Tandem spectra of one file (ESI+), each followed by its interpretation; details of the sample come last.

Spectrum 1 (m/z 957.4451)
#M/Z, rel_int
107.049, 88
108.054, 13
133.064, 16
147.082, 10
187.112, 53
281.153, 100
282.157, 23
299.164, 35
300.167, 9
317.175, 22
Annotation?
The ion is C50H69O18+. It comes off at 218 s.
Peak formulas, by exact mass: 107.049 C7H7O+ | 133.064 C9H9O+ | 147.082 C10H11O+ | 187.112 C13H15O+ | 281.153 C19H21O2+ | 299.164 C19H23O3+ | 317.175 C19H25O4+
Possible structures for C25H34O9 [2M+H]+ (probability): OCC1OC(OC(CCc2ccc(O)cc2)CC(O)CCc2ccc(O)cc2)C(O)C(O)C1O 0.30 | none of these 0.70

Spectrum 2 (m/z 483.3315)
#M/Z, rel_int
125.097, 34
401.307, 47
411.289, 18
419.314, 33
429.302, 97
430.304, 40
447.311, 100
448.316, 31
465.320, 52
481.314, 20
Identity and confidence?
C27H47O7+; most likely C27H46O7 as [M+H]+. No structure assigned. It comes off at 381 s.
Peak formulas, by exact mass: 125.097 C8H13O+ | 401.307 C26H41O3+ (CH6O4 lost) | 411.289 C27H39O3+ (H8O4 lost) | 419.314 C26H43O4+ (CH2O2 + H2O lost) | 429.302 C27H41O4+ (3 H2O lost) | 447.311 C27H43O5+ (2 H2O lost) | 465.320 C27H45O6+ (H2O lost)

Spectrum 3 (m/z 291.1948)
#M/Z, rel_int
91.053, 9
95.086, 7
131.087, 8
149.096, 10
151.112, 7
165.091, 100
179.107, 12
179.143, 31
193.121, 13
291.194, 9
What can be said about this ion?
The ion is C18H27O3+. It comes off at 387 s.
Peak formulas, by exact mass: 91.053 C7H7+ | 95.086 C7H11+ | 131.087 C10H11+ | 149.096 C10H13O+ | 151.112 C10H15O+ | 165.091 C10H13O2+ | 179.107 C11H15O2+ | 179.143 C12H19O+ | 193.121 C12H17O2+ (C6H10O lost) | 291.194 C18H27O3+ precursor

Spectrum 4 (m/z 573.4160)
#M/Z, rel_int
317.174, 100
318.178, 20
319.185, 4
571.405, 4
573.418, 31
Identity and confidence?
C33H58NaO6+; most likely C33H58O6 as [M+Na]+. No structure assigned. It comes off at 579 s.
Peak formulas, by exact mass: 317.174 C17H26NaO4+ | 319.185 C17H28NaO4+ | 573.418 C33H58NaO6+ precursor

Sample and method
Organism: Homo sapiens
Mass spectrometer: maXis
Preparation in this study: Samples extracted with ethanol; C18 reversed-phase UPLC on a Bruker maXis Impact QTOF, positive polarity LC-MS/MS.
Method: C18 RP-UPLC maXis Impact positive mode
Material: oral cavity swab
Clinical group: healthy late preterm infant
Tags: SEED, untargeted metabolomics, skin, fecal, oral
